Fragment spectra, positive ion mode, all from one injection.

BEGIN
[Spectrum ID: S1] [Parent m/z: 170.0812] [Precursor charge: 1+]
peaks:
m_z:43.0178, h:64
m_z:60.0444, h:47
m_z:82.0651, h:114, label:C5H8N+ (C3H4O3 lost)
m_z:83.0491, h:199, label:C5H7O+ (C3H5NO2 lost)
m_z:84.0444, h:121
m_z:86.0600, h:100
m_z:96.0444, h:37
m_z:98.0600, h:58, label:C5H8NO+ (C3H4O2 lost)
m_z:100.0756, h:44, label:C5H10NO+ (C3H2O2 lost)
m_z:110.0600, h:162, label:C6H8NO+ (C2H4O2 lost)
m_z:110.0681, h:31
m_z:111.0440, h:580, label:C6H7O2+ (C2H5NO lost)
m_z:112.0756, h:65
m_z:124.0757, h:45
m_z:126.0550, h:43
m_z:128.0706, h:999, label:C6H10NO2+ (C2H2O lost)
m_z:152.0706, h:68, label:C8H10NO2+ (H2O lost)
m_z:170.0812, h:200, label:C8H12NO3+ (precursor)
END
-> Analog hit: 2-Acetamidophenol | CC(=O)Nc1ccccc1O | [M+H]+ | delta +18.0106 | +H2O. Ion formula C8H12NO3+. The formula is firmer than the structure. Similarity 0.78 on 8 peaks. Observed at 102 s.

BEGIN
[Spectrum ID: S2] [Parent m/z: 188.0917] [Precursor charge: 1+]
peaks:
m_z:60.0444, h:54, label:C2H6NO+
m_z:69.0335, h:56, label:C4H5O+
m_z:82.0651, h:36
m_z:83.0492, h:74, label:C5H7O+
m_z:83.0855, h:95, label:C6H11+
m_z:84.0444, h:199, label:C4H6NO+
m_z:84.0808, h:85, label:C5H10N+
m_z:86.0600, h:52, label:C4H8NO+
m_z:98.0600, h:33
m_z:110.0600, h:73, label:C6H8NO+ (C2H6O3 lost)
m_z:111.0440, h:246, label:C6H7O2+ (C2H7NO2 lost)
m_z:112.0757, h:466, label:C6H10NO+ (C2H4O3 lost)
m_z:114.0549, h:47, label:C5H8NO2+ (C3H6O2 lost)
m_z:126.0549, h:165, label:C6H8NO2+ (C2H6O2 lost)
m_z:128.0706, h:639, label:C6H10NO2+ (C2H4O2 lost)
m_z:129.0546, h:32
m_z:130.0862, h:999, label:C6H12NO2+ (C2H2O2 lost)
m_z:146.0812, h:79, label:C6H12NO3+ (C2H2O lost)
m_z:152.0706, h:38
m_z:156.0656, h:51, label:C7H10NO3+ (CH4O lost)
m_z:170.0812, h:335, label:C8H12NO3+ (H2O lost)
m_z:170.1176, h:82
m_z:188.0918, h:170, label:C8H14NO4+ (precursor)
END
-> Composition C8H14NO4+; not identified further. Estimated probability 1.00. Observed at 102 s.

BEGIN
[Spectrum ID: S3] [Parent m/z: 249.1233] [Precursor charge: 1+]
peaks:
m_z:72.0808, h:80, label:C4H10N+
m_z:84.0443, h:20, label:C4H6NO+
m_z:86.0964, h:15, label:C5H12N+
m_z:97.0647, h:14
m_z:111.0439, h:19, label:C6H7O2+
m_z:113.0597, h:15, label:C6H9O2+
m_z:120.0807, h:15, label:C8H10N+
m_z:144.0807, h:39, label:C10H10N+
m_z:158.0964, h:57, label:C11H12N+ (C2H5NO3 lost)
m_z:161.0710, h:18, label:C9H9N2O+ (C4H8O2 lost)
m_z:161.0962, h:16, label:C11H13O+ (C2H4N2O2 lost)
m_z:172.0995, h:55, label:C11H12N2+•
m_z:175.0754, h:14
m_z:187.1229, h:355, label:C12H15N2+ (CH2O3 lost)
m_z:189.0907, h:19, label:C12H13O2+ (CH4N2O lost)
m_z:202.0777, h:88
m_z:202.0862, h:75
m_z:203.0808, h:31
m_z:203.1067, h:13
m_z:203.1176, h:18, label:C12H15N2O+ (CH2O2 lost)
m_z:204.1014, h:15, label:C12H14NO2+ (CH3NO lost)
m_z:205.1332, h:30, label:C12H17N2O+ (CO2 lost)
m_z:213.1021, h:64, label:C13H13N2O+ (2 H2O lost)
m_z:231.0764, h:25
m_z:231.1127, h:166, label:C13H15N2O2+ (H2O lost)
m_z:232.0968, h:16, label:C13H14NO3+ (NH3 lost)
m_z:232.1330, h:19
m_z:249.1234, h:999, label:C13H17N2O3+ (precursor)
END
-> Likely formula C13H16N2O3 ([M+H]+, ion C13H17N2O3+). Estimated probability 0.87. Observed at 107 s.

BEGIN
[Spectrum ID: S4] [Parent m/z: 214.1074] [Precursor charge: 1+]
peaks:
m_z:74.0237, h:140, label:C2H4NO2+
m_z:80.0495, h:167, label:C5H6N+
m_z:81.0699, h:33, label:C6H9+
m_z:88.0393, h:50, label:C3H6NO2+
m_z:95.0491, h:30
m_z:95.0855, h:108, label:C7H11+
m_z:99.0804, h:27, label:C6H11O+
m_z:105.0447, h:30
m_z:108.0807, h:26, label:C7H10N+
m_z:112.0393, h:53, label:C5H6NO2+
m_z:122.0964, h:444, label:C8H12N+ (C2H4O4 lost)
m_z:123.0804, h:73
m_z:126.0549, h:149, label:C6H8NO2+ (C4H8O2 lost)
m_z:141.0005, h:101
m_z:150.0913, h:174, label:C9H12NO+ (CH2O2 + H2O lost)
m_z:154.0863, h:133, label:C8H12NO2+ (C2H4O2 lost)
m_z:158.0270, h:62
m_z:168.1019, h:876, label:C9H14NO2+ (CH2O2 lost)
m_z:196.0968, h:125, label:C10H14NO3+ (H2O lost)
m_z:202.0777, h:56
m_z:214.1073, h:999, label:C10H16NO4+ (precursor)
END
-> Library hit: kainic acid; C10H15NO4; [M+H]+; C=C(C)C1CNC(C(=O)O)C1CC(=O)O. (Organic acids and derivatives > Carboxylic acids and derivatives). Observed at 108 s.

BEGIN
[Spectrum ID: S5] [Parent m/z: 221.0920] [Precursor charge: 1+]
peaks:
m_z:130.0651, h:121, label:C9H8N+ (C2H5NO3 lost)
m_z:132.0443, h:73, label:C8H6NO+ (C3H7NO2 lost)
m_z:157.0760, h:80, label:C10H9N2+ (CH2O2 + H2O lost)
m_z:158.0600, h:277, label:C10H8NO+ (CH5NO2 lost)
m_z:175.0865, h:999, label:C10H11N2O+ (CH2O2 lost)
m_z:202.0777, h:35
m_z:203.0813, h:51, label:C11H11N2O2+ (H2O lost)
m_z:204.0655, h:41, label:C11H10NO3+ (NH3 lost)
m_z:221.0920, h:383, label:C11H13N2O3+ (precursor)
END
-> Likely formula C11H12N2O3 ([M+H]+, ion C11H13N2O3+). Class: Indoles and derivatives. Estimated probability 0.97. Observed at 108 s.
Structure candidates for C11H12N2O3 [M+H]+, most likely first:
Oxindolylalanine, NC(CC1C(=O)Nc2ccccc21)C(=O)O 52%
O=C(O)C1CC2c3ccccc3NOC2N1 4%
2-(3-amino-2-oxo-3,4-dihydro-1H-quinolin-4-yl)acetic acid, NC1C(=O)Nc2ccccc2C1CC(=O)O 4%
O=C(O)C1CC2(O)c3ccccc3NC2N1 3%
something else 37%

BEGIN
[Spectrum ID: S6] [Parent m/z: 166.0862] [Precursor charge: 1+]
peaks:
m_z:84.9597, h:33
m_z:120.0807, h:999, label:C8H10N+ (CH2O2 lost)
m_z:131.0491, h:30
m_z:138.0549, h:49, label:C7H8NO2+ (C2H4 lost)
m_z:138.0913, h:52, label:C8H12NO+ (CO lost)
m_z:166.0863, h:284, label:C9H12NO2+ (precursor)
END
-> Composition C9H12NO2+; not identified further. Estimated probability 1.00. Observed at 109 s.

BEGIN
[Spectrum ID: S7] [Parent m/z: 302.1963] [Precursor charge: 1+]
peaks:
m_z:72.0808, h:25
m_z:84.0808, h:39, label:C5H10N+
m_z:85.0648, h:59, label:C5H9O+
m_z:86.0964, h:40, label:C5H12N+
m_z:102.0913, h:27
m_z:116.0706, h:29
m_z:123.1168, h:46
m_z:145.0495, h:126, label:C6H9O4+
m_z:162.0761, h:229, label:C6H12NO4+
m_z:202.0777, h:49
m_z:202.1074, h:768, label:C9H16NO4+
m_z:203.0815, h:61
m_z:246.1336, h:25
m_z:284.1130, h:23
m_z:302.1961, h:999, label:C15H28NO5+ (precursor)
END
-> Likely formula C15H27NO5 ([M+H]+, ion C15H28NO5+). Estimated probability 0.96. Observed at 110 s.
Structure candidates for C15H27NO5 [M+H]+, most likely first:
CC1(C)CC(O)CC(C)(C)N1CCOC(=O)CCC(=O)O 51%
something else 49%

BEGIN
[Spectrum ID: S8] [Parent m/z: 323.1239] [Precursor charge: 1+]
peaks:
m_z:70.0651, h:33, label:C4H8N+
m_z:72.0808, h:34, label:C4H10N+
m_z:84.0444, h:30, label:C4H6NO+
m_z:86.0964, h:49, label:C5H12N+
m_z:123.0804, h:79
m_z:136.0758, h:29, label:C8H10NO+
m_z:202.0777, h:76
m_z:231.1016, h:27, label:C14H15O3+ (CH4N2O3 lost)
m_z:232.0969, h:26, label:C13H14NO3+ (C2H5NO3 lost)
m_z:233.1284, h:30, label:C13H17N2O2+ (C2H2O4 lost)
m_z:243.1126, h:26, label:C14H15N2O2+ (CH4O4 lost)
m_z:243.1420, h:53
m_z:259.1078, h:51, label:C14H15N2O3+ (CH2O2 + H2O lost)
m_z:260.0918, h:40, label:C14H14NO4+ (CH5NO2 lost)
m_z:261.1234, h:73, label:C14H17N2O3+ (CH2O3 lost)
m_z:261.1487, h:107
m_z:263.1025, h:60, label:C13H15N2O4+ (C2H4O2 lost)
m_z:277.0815, h:29, label:C13H13N2O5+ (C2H6O lost)
m_z:277.1182, h:141, label:C14H17N2O4+ (CH2O2 lost)
m_z:278.1023, h:51, label:C14H16NO5+ (CH3NO lost)
m_z:279.1338, h:38, label:C14H19N2O4+ (CO2 lost)
m_z:287.1025, h:51, label:C15H15N2O4+ (2 H2O lost)
m_z:288.0867, h:28, label:C15H14NO5+ (H2O + NH3 lost)
m_z:305.0767, h:41
m_z:305.1131, h:309, label:C15H17N2O5+ (H2O lost)
m_z:305.1494, h:64
m_z:306.0975, h:62, label:C15H16NO6+ (NH3 lost)
m_z:323.1236, h:999, label:C15H19N2O6+ (precursor)
END
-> Composition C15H19N2O6+; not identified further. Estimated probability 0.99. Observed at 112 s.

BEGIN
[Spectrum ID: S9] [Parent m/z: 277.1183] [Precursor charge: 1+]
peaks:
m_z:70.0652, h:23, label:C4H8N+
m_z:72.0808, h:24, label:C4H10N+
m_z:84.0808, h:22, label:C5H10N+
m_z:86.0965, h:20, label:C5H12N+
m_z:96.0444, h:19, label:C5H6NO+
m_z:97.0648, h:20, label:C6H9O+
m_z:99.0441, h:26, label:C5H7O2+
m_z:123.0804, h:24
m_z:136.0758, h:19, label:C8H10NO+
m_z:186.0913, h:26, label:C12H12NO+ (C2H5NO3 lost)
m_z:202.0777, h:127
m_z:203.0803, h:19
m_z:213.1023, h:20, label:C13H13N2O+ (CH2O2 + H2O lost)
m_z:214.0861, h:27, label:C13H12NO2+ (CH5NO2 lost)
m_z:215.1179, h:21, label:C13H15N2O+ (CH2O3 lost)
m_z:231.1018, h:25
m_z:231.1127, h:89, label:C13H15N2O2+ (CH2O2 lost)
m_z:232.0968, h:49, label:C13H14NO3+ (CH3NO lost)
m_z:233.1285, h:46, label:C13H17N2O2+ (CO2 lost)
m_z:241.0971, h:23, label:C14H13N2O2+ (2 H2O lost)
m_z:242.0812, h:27, label:C14H12NO3+ (H2O + NH3 lost)
m_z:249.1233, h:21, label:C13H17N2O3+ (CO lost)
m_z:259.0714, h:20
m_z:259.1078, h:137, label:C14H15N2O3+ (H2O lost)
m_z:259.1441, h:26
m_z:260.0919, h:63, label:C14H14NO4+ (NH3 lost)
m_z:260.1280, h:39
m_z:277.1183, h:999, label:C14H17N2O4+ (precursor)
END
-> Composition C14H17N2O4+; not identified further. Estimated probability 1.00. Observed at 114 s.
Structure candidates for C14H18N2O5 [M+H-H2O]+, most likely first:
Glutamylphenylalanine, NC(CCC(=O)NC(Cc1ccccc1)C(=O)O)C(=O)O 12%
4,7-diamino-8-(4-hydroxyphenyl)-5,6-dioxooctanoic acid, NC(CCC(=O)O)C(=O)C(=O)C(N)Cc1ccc(O)cc1 4%
something else 84%

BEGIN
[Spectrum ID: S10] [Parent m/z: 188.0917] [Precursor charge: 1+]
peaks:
m_z:60.0444, h:260, label:C2H6NO+
m_z:69.0335, h:77, label:C4H5O+
m_z:72.0444, h:63, label:C3H6NO+
m_z:82.0651, h:152, label:C5H8N+
m_z:83.0491, h:508, label:C5H7O+
m_z:84.0444, h:907, label:C4H6NO+
m_z:85.0284, h:146, label:C4H5O2+
m_z:86.0600, h:181, label:C4H8NO+
m_z:87.0440, h:68, label:C4H7O2+
m_z:98.0600, h:112, label:C5H8NO+ (C3H6O3 lost)
m_z:99.0440, h:64, label:C5H7O2+ (C3H7NO2 lost)
m_z:100.0757, h:96, label:C5H10NO+ (C3H4O3 lost)
m_z:101.0596, h:67, label:C5H9O2+ (C3H5NO2 lost)
m_z:110.0600, h:273, label:C6H8NO+ (C2H6O3 lost)
m_z:110.0712, h:85
m_z:111.0440, h:803, label:C6H7O2+ (C2H7NO2 lost)
m_z:114.0549, h:109, label:C5H8NO2+ (C3H6O2 lost)
m_z:126.0549, h:527, label:C6H8NO2+ (C2H6O2 lost)
m_z:128.0706, h:986, label:C6H10NO2+ (C2H4O2 lost)
m_z:129.0546, h:206, label:C6H9O3+ (C2H5NO lost)
m_z:142.0862, h:163, label:C7H12NO2+ (CH2O2 lost)
m_z:146.0812, h:189, label:C6H12NO3+ (C2H2O lost)
m_z:152.0706, h:124, label:C8H10NO2+ (2 H2O lost)
m_z:160.0757, h:62
m_z:170.0812, h:999, label:C8H12NO3+ (H2O lost)
m_z:170.1539, h:109
m_z:179.1592, h:254
m_z:188.0918, h:605, label:C8H14NO4+ (precursor)
END
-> Composition C8H14NO4+; not identified further. Class: Organooxygen compounds. Estimated probability 1.00. Observed at 115 s.

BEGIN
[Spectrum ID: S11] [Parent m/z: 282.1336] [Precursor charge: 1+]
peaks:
m_z:74.0237, h:76, label:C2H4NO2+
m_z:94.0651, h:13, label:C6H8N+
m_z:105.0698, h:12, label:C8H9+
m_z:111.0804, h:16, label:C7H11O+
m_z:132.0806, h:12, label:C9H10N+
m_z:149.0961, h:61, label:C10H13O+
m_z:151.0753, h:79, label:C9H11O2+
m_z:160.0757, h:30, label:C10H10NO+
m_z:164.0706, h:12, label:C9H10NO2+
m_z:170.0811, h:12, label:C8H12NO3+
m_z:176.1070, h:22, label:C11H14NO+
m_z:178.0862, h:97, label:C10H12NO2+
m_z:191.1066, h:43, label:C12H15O2+ (C2H5NO3 lost)
m_z:194.1175, h:88, label:C11H16NO2+ (C3H4O3 lost)
m_z:202.0777, h:49
m_z:206.0812, h:13, label:C11H12NO3+ (C3H8O2 lost)
m_z:218.1174, h:21, label:C13H16NO2+ (CH2O2 + H2O lost)
m_z:222.1124, h:33, label:C12H16NO3+ (C2H4O2 lost)
m_z:224.0917, h:123, label:C11H14NO4+ (C3H6O lost)
m_z:236.0917, h:20, label:C12H14NO4+ (C2H6O lost)
m_z:236.1281, h:230, label:C13H18NO3+ (CH2O2 lost)
m_z:240.1230, h:55, label:C12H18NO4+ (C2H2O lost)
m_z:264.0867, h:27
m_z:264.1231, h:54, label:C14H18NO4+ (H2O lost)
m_z:264.1427, h:13
m_z:264.1593, h:30
m_z:265.1183, h:14
m_z:282.1337, h:999, label:C14H20NO5+ (precursor)
END
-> Likely formula C14H19NO5 ([M+H]+, ion C14H20NO5+). Class: Carboxylic acids and derivatives. Estimated probability 0.93. Observed at 115 s.
Structure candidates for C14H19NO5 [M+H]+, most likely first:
CC(=O)C=CC=C(C)C1CNC(C(=O)O)C1CC(=O)O (in silico) 22%
something else 78%

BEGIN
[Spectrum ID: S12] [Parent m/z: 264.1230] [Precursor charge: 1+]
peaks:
m_z:70.0651, h:8, label:C4H8N+
m_z:84.0808, h:7, label:C5H10N+
m_z:86.0965, h:8, label:C5H12N+
m_z:96.0443, h:10, label:C5H6NO+
m_z:114.0549, h:11, label:C5H8NO2+
m_z:124.0757, h:7, label:C7H10NO+
m_z:160.1121, h:13, label:C11H14N+
m_z:190.0861, h:7, label:C11H12NO2+ (C3H6O2 lost)
m_z:196.0968, h:29, label:C10H14NO3+ (C4H4O lost)
m_z:200.1071, h:8, label:C13H14NO+ (CH2O2 + H2O lost)
m_z:202.0777, h:47
m_z:202.1225, h:9, label:C13H16NO+ (CH2O3 lost)
m_z:204.1021, h:9, label:C12H14NO2+ (C2H4O2 lost)
m_z:214.1074, h:13, label:C10H16NO4+ (C4H2 lost)
m_z:218.0813, h:7, label:C12H12NO3+ (C2H6O lost)
m_z:218.1176, h:26, label:C13H16NO2+ (CH2O2 lost)
m_z:219.1128, h:10
m_z:220.1332, h:8, label:C13H18NO2+ (CO2 lost)
m_z:222.1126, h:13, label:C12H16NO3+ (C2H2O lost)
m_z:228.1021, h:7, label:C14H14NO2+ (2 H2O lost)
m_z:236.1281, h:11, label:C13H18NO3+ (CO lost)
m_z:246.0761, h:11
m_z:246.1125, h:128, label:C14H16NO3+ (H2O lost)
m_z:246.1331, h:8
m_z:246.1488, h:23
m_z:247.0351, h:10
m_z:247.1078, h:19
m_z:264.1231, h:999, label:C14H18NO4+ (precursor)
END
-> Composition C14H18NO4+; not identified further. Estimated probability 1.00. Observed at 117 s.

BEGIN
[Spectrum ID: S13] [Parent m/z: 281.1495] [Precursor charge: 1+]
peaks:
m_z:72.0808, h:427, label:C4H10N+
m_z:74.0237, h:28, label:C2H4NO2+
m_z:86.0964, h:21, label:C5H12N+
m_z:107.0855, h:17
m_z:136.0757, h:119, label:C8H10NO+
m_z:149.0961, h:29, label:C10H13O+
m_z:150.0549, h:23, label:C8H8NO2+
m_z:151.0753, h:44, label:C9H11O2+
m_z:165.0546, h:22, label:C9H9O3+
m_z:178.0862, h:52, label:C10H12NO2+
m_z:182.0812, h:72, label:C9H12NO3+ (C5H9NO lost)
m_z:194.1175, h:38, label:C11H16NO2+ (C3H5NO2 lost)
m_z:202.0777, h:31
m_z:217.0971, h:17
m_z:218.1176, h:20, label:C13H16NO2+ (CH5NO2 lost)
m_z:219.1127, h:20, label:C12H15N2O2+ (C2H6O2 lost)
m_z:224.0917, h:56, label:C11H14NO4+ (C3H7N lost)
m_z:235.1077, h:39, label:C12H15N2O3+ (C2H6O lost)
m_z:236.0917, h:19, label:C12H14NO4+ (C2H7N lost)
m_z:236.1281, h:107, label:C13H18NO3+ (CH3NO lost)
m_z:240.1230, h:24, label:C12H18NO4+ (C2H3N lost)
m_z:245.0922, h:18
m_z:245.1284, h:111, label:C14H17N2O2+ (2 H2O lost)
m_z:263.1026, h:78
m_z:263.1390, h:205, label:C14H19N2O3+ (H2O lost)
m_z:264.0866, h:30
m_z:264.1230, h:32, label:C14H18NO4+ (NH3 lost)
m_z:281.1494, h:999, label:C14H21N2O4+ (precursor)
END
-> Composition C14H21N2O4+; not identified further. Class: Carboxylic acids and derivatives. Estimated probability 1.00. Observed at 118 s.

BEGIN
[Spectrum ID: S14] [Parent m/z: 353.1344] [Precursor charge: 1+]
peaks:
m_z:70.0651, h:48, label:C4H8N+
m_z:74.0601, h:82, label:C3H8NO+
m_z:86.0964, h:50, label:C5H12N+
m_z:118.0862, h:86, label:C5H12NO2+
m_z:130.0499, h:55, label:C5H8NO3+
m_z:202.0777, h:138
m_z:215.0706, h:49, label:C13H11O3+
m_z:243.0652, h:50, label:C14H11O4+
m_z:246.1125, h:50, label:C14H16NO3+
m_z:261.0760, h:52, label:C14H13O5+ (C2H8N2O2 lost)
m_z:289.0704, h:49, label:C15H13O6+ (CH8N2O lost)
m_z:289.1067, h:64
m_z:289.1179, h:92, label:C15H17N2O4+ (CH2O2 + H2O lost)
m_z:290.1028, h:52, label:C15H16NO5+ (CH5NO2 lost)
m_z:291.1335, h:74, label:C15H19N2O4+ (CH2O3 lost)
m_z:293.1129, h:91, label:C14H17N2O5+ (C2H4O2 lost)
m_z:307.0807, h:58, label:C15H15O7+ (CH6N2 lost)
m_z:307.0920, h:70, label:C14H15N2O6+ (C2H6O lost)
m_z:307.1284, h:133, label:C15H19N2O5+ (CH2O2 lost)
m_z:308.1131, h:70, label:C15H18NO6+ (CH3NO lost)
m_z:317.1129, h:123, label:C16H17N2O5+ (2 H2O lost)
m_z:318.0971, h:70, label:C16H16NO6+ (H2O + NH3 lost)
m_z:335.0752, h:50
m_z:335.0867, h:146
m_z:335.1237, h:494, label:C16H19N2O6+ (H2O lost)
m_z:335.1596, h:102
m_z:336.1083, h:116, label:C16H18NO7+ (NH3 lost)
m_z:353.1339, h:999, label:C16H21N2O7+ (precursor)
END
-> Composition C16H21N2O7+; not identified further. Estimated probability 0.93. Observed at 119 s.

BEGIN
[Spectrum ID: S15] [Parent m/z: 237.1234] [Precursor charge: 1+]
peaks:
m_z:72.0808, h:49, label:C4H10N+
m_z:84.0808, h:36
m_z:86.0964, h:70, label:C5H12N+
m_z:97.0648, h:66, label:C6H9O+
m_z:115.0753, h:547, label:C6H11O2+
m_z:120.0807, h:993, label:C8H10N+
m_z:123.0804, h:68
m_z:129.1022, h:42, label:C6H13N2O+
m_z:137.0961, h:34
m_z:177.0910, h:43, label:C11H13O2+ (CH4N2O lost)
m_z:178.0861, h:35
m_z:179.1067, h:55, label:C11H15O2+ (CH2N2O lost)
m_z:191.0702, h:32
m_z:191.1178, h:36
m_z:195.0764, h:36
m_z:202.0777, h:192
m_z:219.0764, h:61
m_z:219.1128, h:183, label:C12H15N2O2+ (H2O lost)
m_z:220.0968, h:52, label:C12H14NO3+ (NH3 lost)
m_z:237.1235, h:999, label:C12H17N2O3+ (precursor)
END
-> Likely formula C12H16N2O3 ([M+H]+, ion C12H17N2O3+). Estimated probability 0.86. Observed at 120 s.

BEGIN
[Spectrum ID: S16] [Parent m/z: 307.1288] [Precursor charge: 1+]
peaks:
m_z:70.0651, h:20, label:C4H8N+
m_z:85.0284, h:16, label:C4H5O2+
m_z:86.0964, h:28, label:C5H12N+
m_z:119.0854, h:17, label:C9H11+
m_z:145.1013, h:16, label:C11H13+
m_z:159.0804, h:17, label:C11H11O+
m_z:202.0777, h:137
m_z:218.1175, h:17, label:C13H16NO2+ (C2H3NO3 lost)
m_z:219.1126, h:28, label:C12H15N2O2+ (C3H4O3 lost)
m_z:243.1127, h:24, label:C14H15N2O2+ (CH2O2 + H2O lost)
m_z:244.0967, h:19, label:C14H14NO3+ (CH5NO2 lost)
m_z:245.1284, h:61, label:C14H17N2O2+ (CH2O3 lost)
m_z:246.1125, h:20, label:C14H16NO3+ (CH3NO2 lost)
m_z:247.1077, h:22, label:C13H15N2O3+ (C2H4O2 lost)
m_z:261.0762, h:19, label:C14H13O5+ (CH6N2 lost)
m_z:261.0870, h:22, label:C13H13N2O4+ (C2H6O lost)
m_z:261.1231, h:62, label:C14H17N2O3+ (CH2O2 lost)
m_z:262.1071, h:27, label:C14H16NO4+ (CH3NO lost)
m_z:263.1024, h:17, label:C13H15N2O4+ (C2H4O lost)
m_z:263.1389, h:29, label:C14H19N2O3+ (CO2 lost)
m_z:271.1077, h:29, label:C15H15N2O3+ (2 H2O lost)
m_z:272.0916, h:17, label:C15H14NO4+ (H2O + NH3 lost)
m_z:279.1338, h:21, label:C14H19N2O4+ (CO lost)
m_z:289.0817, h:62
m_z:289.1182, h:225, label:C15H17N2O4+ (H2O lost)
m_z:289.1544, h:36
m_z:290.1021, h:36, label:C15H16NO5+ (NH3 lost)
m_z:307.1287, h:999, label:C15H19N2O5+ (precursor)
END
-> Composition C15H19N2O5+; not identified further. Estimated probability 1.00. Observed at 122 s.

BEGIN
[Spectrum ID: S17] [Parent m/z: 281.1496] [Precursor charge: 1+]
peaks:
m_z:86.0964, h:9, label:C5H12N+
m_z:88.0393, h:10, label:C3H6NO2+
m_z:123.0806, h:6
m_z:136.0617, h:58
m_z:136.0757, h:8
m_z:162.0410, h:48
m_z:177.1022, h:11, label:C10H13N2O+
m_z:202.0777, h:31
m_z:207.1128, h:9, label:C11H15N2O2+ (C3H6O2 lost)
m_z:217.0972, h:8
m_z:218.0811, h:7
m_z:219.1128, h:11, label:C12H15N2O2+ (C2H6O2 lost)
m_z:220.0966, h:6
m_z:221.0920, h:46, label:C11H13N2O3+ (C3H8O lost)
m_z:221.1284, h:8
m_z:235.1077, h:17, label:C12H15N2O3+ (C2H6O lost)
m_z:236.0918, h:10, label:C12H14NO4+ (C2H7N lost)
m_z:237.1233, h:12, label:C12H17N2O3+ (C2H4O lost)
m_z:245.0922, h:11
m_z:245.1284, h:169, label:C14H17N2O2+ (2 H2O lost)
m_z:263.0662, h:8
m_z:263.1027, h:42
m_z:263.1389, h:202, label:C14H19N2O3+ (H2O lost)
m_z:264.0867, h:17
m_z:264.1232, h:11, label:C14H18NO4+ (NH3 lost)
m_z:281.1494, h:999, label:C14H21N2O4+ (precursor)
END
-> Best ion formula, uncertain: C14H21N2O4+. Estimated probability 0.57. Observed at 124 s.

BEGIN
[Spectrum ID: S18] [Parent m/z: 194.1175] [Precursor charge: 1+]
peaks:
m_z:70.0651, h:11
m_z:86.0964, h:9
m_z:89.0597, h:10
m_z:121.0885, h:9
m_z:122.0964, h:11, label:C8H12N+ (C3H4O2 lost)
m_z:124.0505, h:63
m_z:124.0756, h:9
m_z:134.0602, h:8
m_z:134.0964, h:20, label:C9H12N+ (C2H4O2 lost)
m_z:136.0524, h:9
m_z:136.0757, h:9
m_z:142.9782, h:14
m_z:148.0393, h:11
m_z:148.0757, h:30, label:C9H10NO+ (C2H6O lost)
m_z:148.1121, h:73, label:C10H14N+ (CH2O2 lost)
m_z:152.0706, h:15, label:C8H10NO2+ (C3H6 lost)
m_z:162.0548, h:9
m_z:162.0913, h:40, label:C10H12NO+ (CH4O lost)
m_z:163.0614, h:11
m_z:166.0499, h:14
m_z:166.0862, h:33, label:C9H12NO2+ (C2H4 lost)
m_z:170.9731, h:24
m_z:176.0342, h:33
m_z:176.0706, h:34
m_z:176.1070, h:272, label:C11H14NO+ (H2O lost)
m_z:177.1023, h:15
m_z:179.0802, h:10
m_z:194.1174, h:999, label:C11H16NO2+ (precursor)
END
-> Composition C11H16NO2+; not identified further. Estimated probability 0.99. Observed at 128 s.

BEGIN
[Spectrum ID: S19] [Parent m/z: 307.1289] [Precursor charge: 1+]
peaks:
m_z:72.0808, h:18, label:C4H10N+
m_z:86.0964, h:19, label:C5H12N+
m_z:98.0600, h:19, label:C5H8NO+
m_z:116.0706, h:58, label:C5H10NO2+
m_z:126.0549, h:24, label:C6H8NO2+
m_z:138.0550, h:53, label:C7H8NO2+
m_z:168.0656, h:23, label:C8H10NO3+
m_z:173.0960, h:18, label:C12H13O+
m_z:186.0761, h:19, label:C8H12NO4+
m_z:201.1022, h:25, label:C12H13N2O+
m_z:202.0777, h:82
m_z:214.1073, h:48, label:C10H16NO4+ (C5H3NO lost)
m_z:219.1125, h:19, label:C12H15N2O2+ (C3H4O3 lost)
m_z:243.1127, h:34, label:C14H15N2O2+ (CH2O2 + H2O lost)
m_z:244.0969, h:17, label:C14H14NO3+ (CH5NO2 lost)
m_z:245.1285, h:72, label:C14H17N2O2+ (CH2O3 lost)
m_z:247.1077, h:26, label:C13H15N2O3+ (C2H4O2 lost)
m_z:261.1233, h:63, label:C14H17N2O3+ (CH2O2 lost)
m_z:262.1075, h:20, label:C14H16NO4+ (CH3NO lost)
m_z:263.1391, h:66, label:C14H19N2O3+ (CO2 lost)
m_z:271.1076, h:30, label:C15H15N2O3+ (2 H2O lost)
m_z:275.1026, h:22, label:C14H15N2O4+ (CH4O lost)
m_z:289.0706, h:17
m_z:289.0818, h:37
m_z:289.1183, h:241, label:C15H17N2O4+ (H2O lost)
m_z:289.1545, h:43
m_z:290.1025, h:35, label:C15H16NO5+ (NH3 lost)
m_z:307.1287, h:999, label:C15H19N2O5+ (precursor)
END
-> Composition C15H19N2O5+; not identified further. Estimated probability 0.97. Observed at 129 s.

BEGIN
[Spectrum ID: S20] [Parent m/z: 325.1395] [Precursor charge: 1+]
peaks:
m_z:84.0444, h:39, label:C4H6NO+
m_z:124.0756, h:30, label:C7H10NO+
m_z:136.0757, h:68, label:C8H10NO+
m_z:165.0546, h:57, label:C9H9O3+
m_z:182.0811, h:48, label:C9H12NO3+
m_z:202.0777, h:92
m_z:233.0807, h:31, label:C13H13O4+ (C2H8N2O2 lost)
m_z:247.1077, h:46, label:C13H15N2O3+ (C2H6O3 lost)
m_z:261.0759, h:35, label:C14H13O5+ (CH8N2O lost)
m_z:261.1121, h:35
m_z:261.1232, h:45, label:C14H17N2O3+ (CH2O2 + H2O lost)
m_z:262.1075, h:50, label:C14H16NO4+ (CH5NO2 lost)
m_z:263.1389, h:42, label:C14H19N2O3+ (CH2O3 lost)
m_z:265.1182, h:37, label:C13H17N2O4+ (C2H4O2 lost)
m_z:275.1028, h:64, label:C14H15N2O4+ (CH6O2 lost)
m_z:279.0862, h:37, label:C14H15O6+ (CH6N2 lost)
m_z:279.0974, h:44, label:C13H15N2O5+ (C2H6O lost)
m_z:279.1338, h:79, label:C14H19N2O4+ (CH2O2 lost)
m_z:280.1179, h:38, label:C14H18NO5+ (CH3NO lost)
m_z:289.1070, h:31
m_z:289.1182, h:66, label:C15H17N2O4+ (2 H2O lost)
m_z:290.1023, h:35, label:C15H16NO5+ (H2O + NH3 lost)
m_z:307.0811, h:39
m_z:307.0923, h:86
m_z:307.1287, h:439, label:C15H19N2O5+ (H2O lost)
m_z:307.1650, h:30
m_z:308.1131, h:84, label:C15H18NO6+ (NH3 lost)
m_z:325.1392, h:999, label:C15H21N2O6+ (precursor)
END
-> Likely formula C15H20N2O6 ([M+H]+, ion C15H21N2O6+). Estimated probability 0.76. Observed at 131 s.

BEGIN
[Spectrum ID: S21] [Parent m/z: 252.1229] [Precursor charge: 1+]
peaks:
m_z:72.0808, h:30
m_z:86.0964, h:86, label:C5H12N+
m_z:102.0549, h:127, label:C4H8NO2+
m_z:164.0706, h:62, label:C9H10NO2+ (C4H8O2 lost)
m_z:178.0863, h:45, label:C10H12NO2+ (C3H6O2 lost)
m_z:181.0972, h:53
m_z:192.0881, h:70
m_z:192.1019, h:149, label:C11H14NO2+ (C2H4O2 lost)
m_z:202.0777, h:88
m_z:206.0812, h:49, label:C11H12NO3+ (C2H6O lost)
m_z:206.1176, h:67, label:C12H16NO2+ (CH2O2 lost)
m_z:220.0968, h:36
m_z:234.0761, h:71
m_z:234.1124, h:999, label:C13H16NO3+ (H2O lost)
m_z:234.1489, h:42
m_z:235.1077, h:54
m_z:252.1231, h:866, label:C13H18NO4+ (precursor)
END
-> Likely formula C13H17NO4 ([M+H]+, ion C13H18NO4+). Estimated probability 0.88. Observed at 132 s.

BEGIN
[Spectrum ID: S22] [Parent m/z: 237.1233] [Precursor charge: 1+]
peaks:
m_z:69.0699, h:17, label:C5H9+
m_z:73.0648, h:19, label:C4H9O+
m_z:86.0964, h:50, label:C5H12N+
m_z:107.0854, h:16, label:C8H11+
m_z:115.0753, h:31, label:C6H11O2+
m_z:123.0804, h:26
m_z:136.0757, h:15, label:C8H10NO+
m_z:137.0961, h:17
m_z:163.0754, h:19, label:C10H11O2+ (C2H6N2O lost)
m_z:177.0911, h:15, label:C11H13O2+ (CH4N2O lost)
m_z:177.1022, h:61, label:C10H13N2O+ (C2H4O2 lost)
m_z:179.1067, h:25, label:C11H15O2+ (CH2N2O lost)
m_z:191.0703, h:62, label:C11H11O3+ (CH6N2 lost)
m_z:191.0814, h:15, label:C10H11N2O2+ (C2H6O lost)
m_z:191.1066, h:20
m_z:191.1179, h:32, label:C11H15N2O+ (CH2O2 lost)
m_z:192.1020, h:17, label:C11H14NO2+ (CH3NO lost)
m_z:193.0971, h:23, label:C10H13N2O2+ (C2H4O lost)
m_z:201.1022, h:17, label:C12H13N2O+ (2 H2O lost)
m_z:201.1103, h:28
m_z:202.0777, h:68
m_z:205.0970, h:17, label:C11H13N2O2+ (CH4O lost)
m_z:219.0763, h:32
m_z:219.1129, h:127, label:C12H15N2O2+ (H2O lost)
m_z:219.1209, h:38
m_z:219.1491, h:24
m_z:220.0968, h:27, label:C12H14NO3+ (NH3 lost)
m_z:237.1235, h:999, label:C12H17N2O3+ (precursor)
END
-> Composition C12H17N2O3+; not identified further. Estimated probability 0.98. Observed at 133 s.

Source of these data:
Source given for the study: environmental samples
Study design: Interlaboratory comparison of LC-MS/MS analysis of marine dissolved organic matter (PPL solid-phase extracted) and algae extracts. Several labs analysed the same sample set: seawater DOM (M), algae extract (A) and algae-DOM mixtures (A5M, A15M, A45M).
Extract: PPL solid-phase extraction
Material: algae extract 45% in marine DOM
Method: laboratory 19
Study: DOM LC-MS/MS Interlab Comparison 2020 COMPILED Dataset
